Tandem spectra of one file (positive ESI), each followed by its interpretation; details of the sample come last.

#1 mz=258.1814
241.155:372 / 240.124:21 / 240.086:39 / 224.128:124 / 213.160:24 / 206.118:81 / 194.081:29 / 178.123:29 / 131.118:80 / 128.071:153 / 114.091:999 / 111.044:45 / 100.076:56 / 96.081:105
Likely formula C12H23N3O3 ([M+H]+, ion C12H24N3O3+). Class: Fatty Acyls. Elutes at 127 s.
Possible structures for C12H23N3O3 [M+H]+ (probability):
NC(=O)CCCCCNC(=O)CCCCC(N)=O (in silico) 18%
something else 82%
Assigned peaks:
241.155 = C12H21N2O3+ (loss of NH3)
131.118 = C6H15N2O+
128.071 = C6H10NO2+
114.091 = C6H12NO+
111.044 = C6H7O2+
100.076 = C5H10NO+
96.081 = C6H10N+

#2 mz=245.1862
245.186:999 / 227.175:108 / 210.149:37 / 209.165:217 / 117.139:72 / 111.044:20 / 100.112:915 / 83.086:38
Likely formula C12H24N2O3 ([M+H]+, ion C12H25N2O3+). Elutes at 131 s.
Possible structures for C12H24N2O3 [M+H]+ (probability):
6-(6-aminohexylamino)-6-oxohexanoic acid, NCCCCCCNC(=O)CCCCC(=O)O (in silico) 22%
something else 78%
Assigned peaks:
245.186 = C12H25N2O3+ (precursor)
227.175 = C12H23N2O2+ (loss of H2O)
210.149 = C12H20NO2+ (loss of H2O + NH3)
209.165 = C12H21N2O+ (loss of 2 H2O)
117.139 = C6H17N2+
100.112 = C6H14N+
83.086 = C6H11+

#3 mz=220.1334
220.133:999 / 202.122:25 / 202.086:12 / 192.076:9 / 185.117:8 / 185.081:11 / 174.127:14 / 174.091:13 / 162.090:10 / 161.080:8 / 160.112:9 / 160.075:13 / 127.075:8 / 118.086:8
Likely formula C13H17NO2 ([M+H]+, ion C13H18NO2+). Elutes at 131 s.
Assigned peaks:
220.133 = C13H18NO2+ (precursor)
202.122 = C13H16NO+ (loss of H2O)
174.127 = C12H16N+ (loss of CH2O2)
174.091 = C11H12NO+ (loss of C2H6O)
162.090 = C10H12NO+ (loss of C3H6O)
160.112 = C11H14N+ (loss of C2H4O2)
160.075 = C10H10NO+ (loss of C3H8O)
127.075 = C7H11O2+ (loss of C6H7N)
118.086 = C5H12NO2+

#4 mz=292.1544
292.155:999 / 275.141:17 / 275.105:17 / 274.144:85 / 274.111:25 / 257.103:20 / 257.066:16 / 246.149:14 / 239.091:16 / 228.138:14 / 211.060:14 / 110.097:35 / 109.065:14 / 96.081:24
Likely formula C16H21NO4 ([M+H]+, ion C16H22NO4+). Elutes at 131 s.
Assigned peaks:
292.155 = C16H22NO4+ (precursor)
274.144 = C16H20NO3+ (loss of H2O)
246.149 = C15H20NO2+ (loss of CH2O2)
228.138 = C15H18NO+ (loss of CH2O2 + H2O)
110.097 = C7H12N+
109.065 = C7H9O+
96.081 = C6H10N+

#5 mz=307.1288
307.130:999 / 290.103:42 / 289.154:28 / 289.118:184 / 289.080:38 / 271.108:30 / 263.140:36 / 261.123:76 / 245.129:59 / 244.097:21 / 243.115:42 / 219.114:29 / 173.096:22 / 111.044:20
Composition C15H19N2O5+; not identified further. Elutes at 133 s.
Assigned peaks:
307.130 = C15H19N2O5+ (precursor)
290.103 = C15H16NO5+ (loss of NH3)
289.118 = C15H17N2O4+ (loss of H2O)
271.108 = C15H15N2O3+ (loss of 2 H2O)
263.140 = C14H19N2O3+ (loss of CO2)
261.123 = C14H17N2O3+ (loss of CH2O2)
245.129 = C14H17N2O2+ (loss of CH2O3)
244.097 = C14H14NO3+ (loss of CH5NO2)
219.114 = C12H15N2O2+ (loss of C3H4O3)
173.096 = C12H13O+
111.044 = C6H7O2+

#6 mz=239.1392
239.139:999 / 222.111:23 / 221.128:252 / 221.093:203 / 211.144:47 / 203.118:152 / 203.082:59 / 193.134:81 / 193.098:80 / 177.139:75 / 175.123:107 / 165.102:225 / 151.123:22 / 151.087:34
Composition C12H19N2O3+; not identified further. Elutes at 135 s.
Assigned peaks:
239.139 = C12H19N2O3+ (precursor)
221.128 = C12H17N2O2+ (loss of H2O)
211.144 = C11H19N2O2+ (loss of CO)
203.118 = C12H15N2O+ (loss of 2 H2O)
193.134 = C11H17N2O+ (loss of CH2O2)
193.098 = C10H13N2O2+ (loss of C2H6O)
177.139 = C11H17N2+ (loss of CH2O3)
175.123 = C11H15N2+ (loss of CH2O2 + H2O)
165.102 = C9H13N2O+ (loss of C3H6O2)
151.123 = C9H15N2+ (loss of C3H4O3)
151.087 = C8H11N2O+ (loss of C4H8O2)

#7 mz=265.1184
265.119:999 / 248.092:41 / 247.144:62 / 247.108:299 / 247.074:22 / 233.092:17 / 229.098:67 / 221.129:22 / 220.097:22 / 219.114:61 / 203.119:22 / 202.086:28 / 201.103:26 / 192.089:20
Composition C13H17N2O4+; not identified further. Elutes at 135 s.
Assigned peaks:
265.119 = C13H17N2O4+ (precursor)
248.092 = C13H14NO4+ (loss of NH3)
247.108 = C13H15N2O3+ (loss of H2O)
233.092 = C12H13N2O3+ (loss of CH4O)
229.098 = C13H13N2O2+ (loss of 2 H2O)
221.129 = C12H17N2O2+ (loss of CO2)
220.097 = C12H14NO3+ (loss of CH3NO)
202.086 = C12H12NO2+ (loss of CH5NO2)
201.103 = C12H13N2O+ (loss of CH2O2 + H2O)

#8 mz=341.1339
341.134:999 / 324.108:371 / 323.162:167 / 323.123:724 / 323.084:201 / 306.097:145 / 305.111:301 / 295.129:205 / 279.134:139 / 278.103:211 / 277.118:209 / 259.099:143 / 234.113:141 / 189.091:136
Composition C15H21N2O7+; not identified further. Elutes at 135 s.
Assigned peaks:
341.134 = C15H21N2O7+ (precursor)
324.108 = C15H18NO7+ (loss of NH3)
323.123 = C15H19N2O6+ (loss of H2O)
306.097 = C15H16NO6+ (loss of H2O + NH3)
295.129 = C14H19N2O5+ (loss of CH2O2)
279.134 = C14H19N2O4+ (loss of CH2O3)
278.103 = C14H16NO5+ (loss of CH5NO2)
277.118 = C14H17N2O4+ (loss of CH2O2 + H2O)
234.113 = C13H16NO3+
189.091 = C12H13O2+

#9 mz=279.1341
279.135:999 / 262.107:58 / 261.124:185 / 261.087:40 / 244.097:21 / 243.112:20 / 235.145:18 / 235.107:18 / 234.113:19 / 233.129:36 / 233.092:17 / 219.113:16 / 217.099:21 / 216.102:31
Composition C14H19N2O4+; not identified further. Elutes at 136 s.
Assigned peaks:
279.135 = C14H19N2O4+ (precursor)
262.107 = C14H16NO4+ (loss of NH3)
261.124 = C14H17N2O3+ (loss of H2O)
244.097 = C14H14NO3+ (loss of H2O + NH3)
243.112 = C14H15N2O2+ (loss of 2 H2O)
235.107 = C12H15N2O3+ (loss of C2H4O)
234.113 = C13H16NO3+ (loss of CH3NO)
233.129 = C13H17N2O2+ (loss of CH2O2)
233.092 = C12H13N2O3+ (loss of C2H6O)
219.113 = C12H15N2O2+ (loss of C2H4O2)
216.102 = C13H14NO2+ (loss of CH5NO2)

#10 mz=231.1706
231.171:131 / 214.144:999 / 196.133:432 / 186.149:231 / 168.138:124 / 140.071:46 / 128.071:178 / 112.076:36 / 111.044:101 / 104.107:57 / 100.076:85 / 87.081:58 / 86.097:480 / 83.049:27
Likely formula C11H22N2O3 ([M+H]+, ion C11H23N2O3+). Class: Fatty Acyls. Elutes at 139 s.
Possible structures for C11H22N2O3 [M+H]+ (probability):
NC(=O)CCCCC(=O)NCCCCCO (in silico) 14%
something else 86%
Assigned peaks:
231.171 = C11H23N2O3+ (precursor)
214.144 = C11H20NO3+ (loss of NH3)
196.133 = C11H18NO2+ (loss of H2O + NH3)
186.149 = C10H20NO2+ (loss of CH3NO)
168.138 = C10H18NO+ (loss of CH5NO2)
128.071 = C6H10NO2+
111.044 = C6H7O2+
104.107 = C5H14NO+
100.076 = C5H10NO+
87.081 = C5H11O+
86.097 = C5H12N+

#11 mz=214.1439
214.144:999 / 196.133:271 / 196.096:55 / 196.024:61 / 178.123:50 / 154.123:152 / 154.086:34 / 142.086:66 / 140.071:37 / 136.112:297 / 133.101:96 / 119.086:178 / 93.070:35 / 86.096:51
Composition C11H20NO3+; not identified further. Elutes at 139 s.
Assigned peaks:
214.144 = C11H20NO3+ (precursor)
196.133 = C11H18NO2+ (loss of H2O)
178.123 = C11H16NO+ (loss of 2 H2O)
154.123 = C9H16NO+ (loss of C2H4O2)
154.086 = C8H12NO2+ (loss of C3H8O)
142.086 = C7H12NO2+ (loss of C4H8O)
140.071 = C7H10NO2+ (loss of C4H10O)
136.112 = C9H14N+ (loss of C2H6O3)
133.101 = C10H13+ (loss of CH7NO3)
119.086 = C9H11+ (loss of C2H9NO3)
93.070 = C7H9+
86.096 = C5H12N+

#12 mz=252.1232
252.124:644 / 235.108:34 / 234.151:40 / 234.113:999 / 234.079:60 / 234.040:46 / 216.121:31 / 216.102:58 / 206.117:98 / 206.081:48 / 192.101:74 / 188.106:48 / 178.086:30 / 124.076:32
Likely formula C13H17NO4 ([M+H]+, ion C13H18NO4+). Elutes at 140 s.
Assigned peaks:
252.124 = C13H18NO4+ (precursor)
234.113 = C13H16NO3+ (loss of H2O)
216.102 = C13H14NO2+ (loss of 2 H2O)
206.117 = C12H16NO2+ (loss of CH2O2)
206.081 = C11H12NO3+ (loss of C2H6O)
192.101 = C11H14NO2+ (loss of C2H4O2)
188.106 = C12H14NO+ (loss of CH2O2 + H2O)

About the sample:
Source given for the study: environmental samples
MS platform: Q Exactive
Extract: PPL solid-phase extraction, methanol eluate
Setting: dark incubation experiment
Material: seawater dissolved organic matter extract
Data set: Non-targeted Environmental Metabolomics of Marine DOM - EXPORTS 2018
